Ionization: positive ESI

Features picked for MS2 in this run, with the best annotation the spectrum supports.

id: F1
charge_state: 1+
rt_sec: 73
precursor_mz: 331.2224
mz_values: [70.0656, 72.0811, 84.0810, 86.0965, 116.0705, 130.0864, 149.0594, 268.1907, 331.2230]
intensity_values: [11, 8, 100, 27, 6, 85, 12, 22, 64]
assignment: ["C4H8N+", "C4H10N+", "C5H10N+", "C5H12N+", "C5H10NO2+", "C6H12NO2+", null, "C15H26NO3+", "C16H31N2O5+ (precursor)"]
Result: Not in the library, but it fragments like Lys-C8:0 (CCCCCCCC(=O)NC(CCCCN)C(=O)O) offset by +58.0055 = +C2H2O2. That gives C16H30N2O5 ([M+H]+). The link is tentative.

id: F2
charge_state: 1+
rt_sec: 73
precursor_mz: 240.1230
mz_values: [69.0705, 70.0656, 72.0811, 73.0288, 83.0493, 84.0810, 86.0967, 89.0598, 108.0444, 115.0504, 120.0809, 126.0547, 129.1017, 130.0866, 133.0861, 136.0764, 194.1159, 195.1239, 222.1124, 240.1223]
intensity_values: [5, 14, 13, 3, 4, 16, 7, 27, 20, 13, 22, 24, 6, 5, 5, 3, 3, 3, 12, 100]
assignment: ["C5H9+", "C4H8N+", "C4H10N+", "C3H5O2+", "C5H7O+", "C5H10N+", "C5H12N+", "C4H9O2+", "C6H6NO+", null, "C8H10N+", "C6H8NO2+", null, "C6H12NO2+", "C6H13O3+", "C8H10NO+", null, null, "C12H16NO3+", "C12H18NO4+ (precursor)"]
Result: The ion is C12H18NO4+.

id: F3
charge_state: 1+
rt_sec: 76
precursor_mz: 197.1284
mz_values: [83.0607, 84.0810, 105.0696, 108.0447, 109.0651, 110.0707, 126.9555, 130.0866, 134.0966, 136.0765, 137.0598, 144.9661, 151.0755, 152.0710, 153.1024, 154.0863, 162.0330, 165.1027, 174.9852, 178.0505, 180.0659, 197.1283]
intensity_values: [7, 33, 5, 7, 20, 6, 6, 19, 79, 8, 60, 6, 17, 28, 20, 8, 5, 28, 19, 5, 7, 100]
assignment: ["C4H7N2+", "C5H10N+", "C8H9+", "C6H6NO+", "C7H9O+", null, null, "C6H12NO2+", "C9H12N+", "C8H10NO+", "C8H9O2+", null, "C9H11O2+", "C8H10NO2+", "C8H13N2O+", "C8H12NO2+", null, "C9H13N2O+", null, null, null, "C10H17N2O2+ (precursor)"]
Result: The ion is C10H17N2O2+.

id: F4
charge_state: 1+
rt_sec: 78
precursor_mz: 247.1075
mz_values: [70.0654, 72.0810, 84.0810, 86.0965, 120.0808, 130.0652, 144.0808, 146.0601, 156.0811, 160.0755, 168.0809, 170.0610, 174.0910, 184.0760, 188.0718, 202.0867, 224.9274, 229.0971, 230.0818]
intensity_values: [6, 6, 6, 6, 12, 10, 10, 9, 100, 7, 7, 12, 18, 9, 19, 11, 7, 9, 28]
assignment: ["C4H8N+", "C4H10N+", "C5H10N+", null, "C8H10N+", "C9H8N+", "C10H10N+", "C9H8NO+", "C11H10N+", "C10H10NO+", "C12H10N+", "C11H8NO+", "C11H12NO+", "C12H10NO+", null, "C12H12NO2+", null, "C13H13N2O2+", "C13H12NO3+"]
Result: C13H15N2O3+; most likely C13H14N2O3 as [M+H]+. No structure assigned.
Structure candidates for C13H14N2O3 [M+H]+, most likely first: O=C(O)C1Cc2c([nH]c3ccccc23)C(CO)N1 (0.43) | 2-amino-5-(1H-indol-3-yl)-4-oxopentanoic acid, NC(CC(=O)Cc1c[nH]c2ccccc12)C(=O)O (0.04) | none of these (0.53)

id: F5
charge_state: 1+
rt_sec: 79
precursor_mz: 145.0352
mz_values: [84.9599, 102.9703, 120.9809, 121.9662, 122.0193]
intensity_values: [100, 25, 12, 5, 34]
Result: Not annotated.

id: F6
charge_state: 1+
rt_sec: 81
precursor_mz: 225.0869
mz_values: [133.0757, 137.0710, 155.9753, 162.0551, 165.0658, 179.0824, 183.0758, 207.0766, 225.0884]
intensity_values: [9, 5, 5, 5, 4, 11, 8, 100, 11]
assignment: ["C8H9N2+", "C7H9N2O+", null, "C9H8NO2+", "C8H9N2O2+", "C9H11N2O2+", "C8H11N2O3+", "C10H11N2O3+", "C10H13N2O4+ (precursor)"]
Result: C10H13N2O4+; most likely C10H12N2O4 as [M+H]+. No structure assigned.

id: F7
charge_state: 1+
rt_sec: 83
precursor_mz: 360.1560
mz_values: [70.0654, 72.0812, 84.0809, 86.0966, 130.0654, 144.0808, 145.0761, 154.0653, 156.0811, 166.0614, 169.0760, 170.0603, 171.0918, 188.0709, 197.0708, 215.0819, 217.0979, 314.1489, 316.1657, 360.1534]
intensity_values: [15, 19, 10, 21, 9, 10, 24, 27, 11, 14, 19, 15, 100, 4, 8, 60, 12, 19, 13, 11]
assignment: ["C4H8N+", "C4H10N+", "C5H10N+", "C5H12N+", "C9H8N+", "C10H10N+", "C9H9N2+", "C11H8N+", "C11H10N+", "C7H8N3O2+", "C11H9N2+", "C11H8NO+", "C11H11N2+", "C11H10NO2+", "C12H9N2O+", "C12H11N2O2+", "C12H13N2O2+", "C17H20N3O3+", "C17H22N3O3+", "C18H22N3O5+ (precursor)"]
Result: C18H22N3O5+; most likely C18H21N3O5 as [M+H]+. No structure assigned.
Structure candidates for C18H21N3O5 [M+H]+, most likely first: CC(C)C(NC(=O)C1Cc2c([nH]c3ccccc23)C(C(=O)O)N1)C(=O)O (in silico) (0.10) | none of these (0.90)

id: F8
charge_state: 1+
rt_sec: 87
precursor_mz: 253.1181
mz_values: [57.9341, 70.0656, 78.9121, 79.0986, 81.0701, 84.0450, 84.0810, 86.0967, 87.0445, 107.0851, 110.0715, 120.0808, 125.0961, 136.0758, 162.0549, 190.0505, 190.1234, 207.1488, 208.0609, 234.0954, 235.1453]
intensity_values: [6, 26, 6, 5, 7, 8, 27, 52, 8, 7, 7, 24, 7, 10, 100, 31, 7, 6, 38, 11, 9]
assignment: [null, "C4H8N+", null, null, "C6H9+", "C4H6NO+", "C5H10N+", "C5H12N+", "C4H7O2+", "C8H11+", null, "C8H10N+", "C8H13O+", "C8H10NO+", "C9H8NO2+", "C10H8NO3+", null, null, "C10H10NO4+", null, null]
Result: The ion is C12H17N2O4+.

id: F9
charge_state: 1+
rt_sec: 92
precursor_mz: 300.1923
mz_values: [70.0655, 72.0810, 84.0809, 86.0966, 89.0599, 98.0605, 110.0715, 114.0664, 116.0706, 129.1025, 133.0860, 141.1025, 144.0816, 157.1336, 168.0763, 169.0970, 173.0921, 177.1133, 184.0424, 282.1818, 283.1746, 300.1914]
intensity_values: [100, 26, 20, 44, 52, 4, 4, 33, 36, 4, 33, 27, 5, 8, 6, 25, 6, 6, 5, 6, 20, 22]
assignment: ["C4H8N+", "C4H10N+", "C5H10N+", "C5H12N+", null, "C5H8NO+", "C5H8N3+", "C4H8N3O+", "C5H10NO2+", "C6H13N2O+", null, "C7H13N2O+", "C10H10N+", "C8H17N2O+", "C7H10N3O2+", "C8H13N2O2+", "C7H13N2O3+", null, null, "C14H24N3O3+", null, "C14H26N3O4+ (precursor)"]
Result: C14H26N3O4+; most likely C14H25N3O4 as [M+H]+. No structure assigned. Likely class: Carboxylic acids and derivatives.
Structure candidates for C14H25N3O4 [M+H]+, most likely first: Ala-Ile-Pro, CCC(C)C(NC(=O)C(C)N)C(=O)N1CCCC1C(=O)O (0.20) | Ala-Leu-Pro, CC(C)CC(NC(=O)C(C)N)C(=O)N1CCCC1C(=O)O (0.07) | none of these (0.73)

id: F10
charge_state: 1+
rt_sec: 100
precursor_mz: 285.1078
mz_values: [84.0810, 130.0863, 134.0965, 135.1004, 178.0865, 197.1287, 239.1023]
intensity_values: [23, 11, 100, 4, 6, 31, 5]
assignment: ["C5H10N+", "C6H12NO2+", "C9H12N+", null, "C10H12NO2+", "C10H17N2O2+", "C11H15N2O4+"]
Result: Ion C12H17N2O6+; neutral C12H16N2O6, RDBE 6; structure open.

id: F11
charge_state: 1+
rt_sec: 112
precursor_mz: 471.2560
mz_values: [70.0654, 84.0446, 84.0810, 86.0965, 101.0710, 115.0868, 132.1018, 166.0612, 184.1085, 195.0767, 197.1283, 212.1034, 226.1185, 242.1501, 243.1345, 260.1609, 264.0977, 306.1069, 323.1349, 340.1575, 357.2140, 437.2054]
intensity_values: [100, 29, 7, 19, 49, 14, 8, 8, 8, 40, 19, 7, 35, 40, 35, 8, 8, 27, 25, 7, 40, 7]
assignment: ["C4H8N+", "C4H6NO+", "C5H10N+", "C5H12N+", "C4H9N2O+", "C5H11N2O+", "C6H14NO2+", "C7H8N3O2+", "C8H14N3O2+", "C9H11N2O3+", "C10H17N2O2+", "C9H14N3O3+", "C10H16N3O3+", "C11H20N3O3+", null, "C11H22N3O4+", "C12H14N3O4+", null, "C14H19N4O5+", null, "C16H29N4O5+", null]
Result: C20H35N6O7+; most likely C20H34N6O7 as [M+H]+. No structure assigned.
Structure candidates for C20H34N6O7 [M+H]+, most likely first: CC(C)CC(NC(=O)C(CCC(N)=O)NC(=O)C1CCCN1C(=O)C(N)CC(N)=O)C(=O)O (in silico) (0.09) | CCC(C)C(NC(=O)C(CCC(N)=O)NC(=O)C1CCCN1C(=O)C(N)CC(N)=O)C(=O)O (in silico) (0.04) | none of these (0.87)

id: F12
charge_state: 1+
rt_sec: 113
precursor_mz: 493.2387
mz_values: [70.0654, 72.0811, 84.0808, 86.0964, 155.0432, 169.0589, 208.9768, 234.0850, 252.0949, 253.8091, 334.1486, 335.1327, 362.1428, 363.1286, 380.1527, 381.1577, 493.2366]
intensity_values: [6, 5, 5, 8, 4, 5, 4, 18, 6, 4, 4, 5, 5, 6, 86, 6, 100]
assignment: ["C4H8N+", "C4H10N+", "C5H10N+", "C5H12N+", "C4H8N2NaO3+", "C5H10N2NaO3+", null, "C9H13N3NaO3+", null, null, "C13H21N5NaO4+", null, "C14H21N5NaO5+", "C14H20N4NaO6+", "C14H23N5NaO6+", null, "C20H34N6NaO7+ (precursor)"]
Result: C20H34N6NaO7+; most likely C20H34N6O7 as [M+Na]+. No structure assigned.
Structure candidates for C20H34N6O7 [M+Na]+, most likely first: CCC(C)C(NC(=O)C(CCC(N)=O)NC(=O)C1CCCN1C(=O)C(N)CC(N)=O)C(=O)O (in silico) (0.10) | none of these (0.90)

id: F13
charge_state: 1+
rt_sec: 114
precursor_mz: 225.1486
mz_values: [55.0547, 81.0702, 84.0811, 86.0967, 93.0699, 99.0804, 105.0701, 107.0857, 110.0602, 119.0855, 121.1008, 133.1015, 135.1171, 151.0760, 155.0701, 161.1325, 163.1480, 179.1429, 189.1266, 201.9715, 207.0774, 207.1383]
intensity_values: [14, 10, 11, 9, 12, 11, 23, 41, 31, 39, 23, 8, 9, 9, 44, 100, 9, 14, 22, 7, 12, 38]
assignment: ["C4H7+", "C6H9+", null, null, "C7H9+", "C6H11O+", "C8H9+", "C8H11+", null, "C9H11+", "C9H13+", "C10H13+", "C10H15+", "C9H11O2+", "C8H11O3+", "C12H17+", "C12H19+", "C12H19O+", "C13H17O+", null, null, "C13H19O2+"]
Result: Formula only (level 4): ion C13H21O3+; adduct uncertain.

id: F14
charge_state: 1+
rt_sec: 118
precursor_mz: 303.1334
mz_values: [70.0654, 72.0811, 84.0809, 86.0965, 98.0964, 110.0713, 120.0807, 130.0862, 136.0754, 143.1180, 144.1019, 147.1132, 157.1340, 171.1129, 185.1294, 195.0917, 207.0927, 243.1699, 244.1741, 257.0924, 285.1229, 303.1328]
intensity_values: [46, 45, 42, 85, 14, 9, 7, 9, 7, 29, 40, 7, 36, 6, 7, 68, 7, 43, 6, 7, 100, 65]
assignment: ["C4H8N+", "C4H10N+", "C5H10N+", "C5H12N+", "C6H12N+", null, "C8H10N+", "C6H12NO2+", "C8H10NO+", null, "C7H14NO2+", null, null, "C8H15N2O2+", null, "C13H11N2+", "C14H11N2+", null, null, "C14H13N2O3+", "C16H17N2O3+", "C16H19N2O4+ (precursor)"]
Result: Formula only (level 4): C16H18N2O4, [M+H]+.

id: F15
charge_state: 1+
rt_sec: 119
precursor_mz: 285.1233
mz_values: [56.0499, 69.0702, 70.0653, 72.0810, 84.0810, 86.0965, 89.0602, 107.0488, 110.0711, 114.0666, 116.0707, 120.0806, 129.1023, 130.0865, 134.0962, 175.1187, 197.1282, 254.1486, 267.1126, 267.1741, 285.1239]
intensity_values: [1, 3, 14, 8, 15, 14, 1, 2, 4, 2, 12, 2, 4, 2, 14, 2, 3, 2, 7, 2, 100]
assignment: ["C3H6N+", "C5H9+", "C4H8N+", "C4H10N+", "C5H10N+", null, null, "C7H7O+", null, null, "C5H10NO2+", "C8H10N+", null, "C6H12NO2+", "C9H12N+", null, null, null, "C16H15N2O2+", null, "C16H17N2O3+ (precursor)"]
Result: Best ion formula, uncertain: C16H17N2O3+.

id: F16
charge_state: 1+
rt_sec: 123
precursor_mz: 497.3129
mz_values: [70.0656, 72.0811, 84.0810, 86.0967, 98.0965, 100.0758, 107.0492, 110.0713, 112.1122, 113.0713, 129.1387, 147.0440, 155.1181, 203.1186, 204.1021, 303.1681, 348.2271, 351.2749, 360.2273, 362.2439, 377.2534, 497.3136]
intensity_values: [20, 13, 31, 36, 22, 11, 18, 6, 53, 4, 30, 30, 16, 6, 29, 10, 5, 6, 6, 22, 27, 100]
assignment: ["C4H8N+", "C4H10N+", "C5H10N+", "C5H12N+", "C6H12N+", "C5H10NO+", "C7H7O+", "C5H8N3+", "C7H14N+", "C5H9N2O+", "C7H17N2+", "C9H7O2+", "C8H15N2O+", "C12H15N2O+", "C12H14NO2+", null, "C19H30N3O3+", "C19H35N4O2+", "C20H30N3O3+", "C20H32N3O3+", "C20H33N4O3+", "C28H41N4O4+ (precursor)"]
Result: C28H41N4O4+; most likely C28H40N4O4 as [M+H]+. No structure assigned.
Structure candidates for C28H40N4O4 [M+H]+, most likely first: O=C1CC(c2ccc(O)cc2)NCCCNCCCCN(C(=O)CCc2ccc(O)cc2)CCCN1 (in silico) (0.20) | none of these (0.80)

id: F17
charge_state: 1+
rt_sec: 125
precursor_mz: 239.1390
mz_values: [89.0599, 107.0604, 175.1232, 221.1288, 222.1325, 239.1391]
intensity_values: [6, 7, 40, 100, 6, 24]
assignment: [null, "C6H7N2+", "C11H15N2+", "C12H17N2O2+", null, "C12H19N2O3+ (precursor)"]
Result: C12H19N2O3+; most likely C12H18N2O3 as [M+H]+. No structure assigned. Likely class: Carboxylic acids and derivatives.

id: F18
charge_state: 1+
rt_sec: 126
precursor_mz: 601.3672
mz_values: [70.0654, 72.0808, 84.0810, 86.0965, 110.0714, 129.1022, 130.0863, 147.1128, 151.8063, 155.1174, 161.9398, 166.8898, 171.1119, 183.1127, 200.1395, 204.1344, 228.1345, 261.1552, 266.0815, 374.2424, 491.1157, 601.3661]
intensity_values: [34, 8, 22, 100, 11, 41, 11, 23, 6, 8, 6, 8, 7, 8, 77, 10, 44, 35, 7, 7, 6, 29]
assignment: ["C4H8N+", "C4H10N+", "C5H10N+", "C5H12N+", "C5H8N3+", "C6H13N2O+", "C6H12NO2+", "C6H15N2O2+", null, "C8H15N2O+", null, null, null, "C9H15N2O2+", "C9H18N3O2+", "C8H18N3O3+", "C10H18N3O3+", "C10H21N4O4+", "C16H12NO3+", null, null, "C26H49N8O8+ (precursor)"]
Result: C26H49N8O8+; most likely C26H48N8O8 as [M+H]+. No structure assigned. Likely class: Polypeptides.

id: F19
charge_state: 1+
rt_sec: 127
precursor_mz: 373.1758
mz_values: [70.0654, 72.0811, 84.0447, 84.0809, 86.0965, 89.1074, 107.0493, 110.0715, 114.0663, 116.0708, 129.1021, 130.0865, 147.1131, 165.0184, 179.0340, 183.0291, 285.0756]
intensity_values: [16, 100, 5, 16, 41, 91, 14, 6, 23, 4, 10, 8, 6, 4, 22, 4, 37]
assignment: ["C4H8N+", "C4H10N+", "C4H6NO+", "C5H10N+", "C5H12N+", "C4H13N2+", "C7H7O+", null, null, null, "C6H13N2O+", "C6H12NO2+", "C6H15N2O2+", "C8H5O4+", "C9H7O4+", "C8H7O5+", "C16H13O5+"]
Result: C20H25N2O5+; most likely C20H24N2O5 as [M+H]+. No structure assigned. Likely class: Flavonoids.
Structure candidates for C20H24N2O5 [M+H]+, most likely first: NCCCCNCc1c(O)cc2c(c1O)C(=O)CC(c1ccc(O)cc1)O2 (in silico) (0.12) | none of these (0.88)

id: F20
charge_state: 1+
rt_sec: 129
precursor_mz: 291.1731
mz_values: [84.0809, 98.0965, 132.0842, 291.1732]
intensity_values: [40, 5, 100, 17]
assignment: ["C5H10N+", "C6H12N+", "C6H14NS+", "C13H27N2O3S+ (precursor)"]
Result: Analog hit: Met-Leu | CSCCC(N)C(=O)NC(CC(C)C)C(=O)O | [M+H]+ | delta +28.0313 | +C2H4. Likely C13H26N2O3S, observed as [M+H]+.
